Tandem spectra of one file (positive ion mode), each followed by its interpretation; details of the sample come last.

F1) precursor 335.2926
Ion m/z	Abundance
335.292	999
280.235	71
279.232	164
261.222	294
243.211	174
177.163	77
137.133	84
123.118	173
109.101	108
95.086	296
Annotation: Ion formula C22H39O2+; adduct and structure open. Elutes at 7.6 min.
Assigned peaks: m/z 335.292 precursor; m/z 279.232 C18H31O2+ loss of C4H8; m/z 261.222 C18H29O+ loss of C4H10O; m/z 177.163 C13H21+ loss of C9H18O2; m/z 137.133 C10H17+ loss of C12H22O2; m/z 123.118 C9H15+; m/z 109.101 C8H13+; m/z 95.086 C7H11+

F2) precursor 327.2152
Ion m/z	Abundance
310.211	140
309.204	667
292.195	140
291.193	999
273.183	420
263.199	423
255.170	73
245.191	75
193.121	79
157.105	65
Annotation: Ion formula C18H31O5+; adduct and structure open. Elutes at 4.8 min.
Assigned peaks: m/z 309.204 C18H29O4+ loss of H2O; m/z 291.193 C18H27O3+ loss of 2 H2O; m/z 273.183 C18H25O2+ loss of 3 H2O; m/z 263.199 C17H27O2+ loss of CH2O2 + H2O; m/z 245.191 C17H25O+ loss of CH6O4; m/z 193.121 C12H17O2+ loss of C6H14O3

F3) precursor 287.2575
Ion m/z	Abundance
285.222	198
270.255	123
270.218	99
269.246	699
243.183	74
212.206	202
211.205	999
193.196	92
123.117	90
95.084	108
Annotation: Ion C17H35O3+, likely [M+H]+ of C17H34O3; structure open. Likely class: Fatty Acyls. Elutes at 7.3 min.
Assigned peaks: m/z 269.246 C17H33O2+ loss of H2O; m/z 211.205 C14H27O+ loss of C3H8O2; m/z 193.196 C14H25+ loss of C3H10O3; m/z 123.117 C9H15+ loss of C8H20O3; m/z 95.084 C7H11+ loss of C10H24O3
Structure candidates for C17H34O3 [M+H]+, most likely first: 3-hydroxypropyl tetradecanoate, CCCCCCCCCCCCCC(=O)OCCCO: 0.25; 2-hydroxypropyl tetradecanoate, CCCCCCCCCCCCCC(=O)OCC(C)O: 0.05; none of these: 0.70

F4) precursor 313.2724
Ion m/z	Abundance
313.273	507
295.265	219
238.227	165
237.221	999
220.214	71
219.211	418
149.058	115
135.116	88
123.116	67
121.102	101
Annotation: Ion formula C19H37O3+; adduct and structure open. Likely class: Fatty Acyls. Elutes at 7.4 min.
Assigned peaks: m/z 313.273 precursor; m/z 295.265 C19H35O2+ loss of H2O; m/z 237.221 C16H29O+ loss of C3H8O2; m/z 219.211 C16H27+ loss of C3H10O3; m/z 135.116 C10H15+ loss of C9H22O3; m/z 123.116 C9H15+ loss of C10H22O3; m/z 121.102 C9H13+ loss of C10H24O3

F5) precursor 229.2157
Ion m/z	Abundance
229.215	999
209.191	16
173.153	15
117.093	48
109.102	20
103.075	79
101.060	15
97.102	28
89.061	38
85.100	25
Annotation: Ion formula C14H29O2+; adduct and structure open. Likely class: Fatty Acyls. Elutes at 7.0 min.
Assigned peaks: m/z 229.215 precursor; m/z 173.153 C10H21O2+ loss of C4H8; m/z 109.102 C8H13+ loss of C6H16O2; m/z 103.075 C5H11O2+ loss of C9H18; m/z 101.060 C5H9O2+ loss of C9H20; m/z 97.102 C7H13+ loss of C7H16O2; m/z 85.100 C6H13+ loss of C8H16O2

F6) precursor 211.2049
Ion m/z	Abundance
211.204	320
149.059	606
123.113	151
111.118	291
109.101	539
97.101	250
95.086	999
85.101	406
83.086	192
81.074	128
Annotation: Ion formula C14H27O+; adduct and structure open. Elutes at 7.0 min.
Assigned peaks: m/z 211.204 precursor; m/z 111.118 C8H15+ loss of C6H12O; m/z 109.101 C8H13+ loss of C6H14O; m/z 97.101 C7H13+ loss of C7H14O; m/z 95.086 C7H11+ loss of C7H16O; m/z 85.101 C6H13+ loss of C8H14O; m/z 83.086 C6H11+ loss of C8H16O

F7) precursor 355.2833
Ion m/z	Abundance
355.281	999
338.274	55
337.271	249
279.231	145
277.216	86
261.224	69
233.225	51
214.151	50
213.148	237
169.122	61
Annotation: Ion formula probably C21H39O4+. Elutes at 6.6 min.
Assigned peaks: m/z 355.281 precursor; m/z 337.271 C21H37O3+ loss of H2O; m/z 279.231 C18H31O2+ loss of C3H8O2; m/z 277.216 C18H29O2+ loss of C3H10O2; m/z 261.224 C18H29O+ loss of C3H10O3; m/z 233.225 C17H29+ loss of C4H10O4; m/z 213.148 C12H21O3+ loss of C9H18O; m/z 169.122 C10H17O2+ loss of C11H22O2

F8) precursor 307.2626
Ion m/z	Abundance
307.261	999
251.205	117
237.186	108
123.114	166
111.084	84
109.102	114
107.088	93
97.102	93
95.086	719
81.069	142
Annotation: Ion formula C20H35O2+; adduct and structure open. Elutes at 6.5 min.
Assigned peaks: m/z 307.261 precursor; m/z 237.186 C15H25O2+ loss of C5H10; m/z 109.102 C8H13+ loss of C12H22O2; m/z 97.102 C7H13+; m/z 95.086 C7H11+; m/z 81.069 C6H9+

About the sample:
Source: Homo sapiens
Mass spectrometer: maXis
Sample metadata: material: skin swab; method: reverse phase C18, positive ESI, maXis II; clinical group: deceased; treatment: decomposition of donor body outdoors; extract: 80% methanol
Title: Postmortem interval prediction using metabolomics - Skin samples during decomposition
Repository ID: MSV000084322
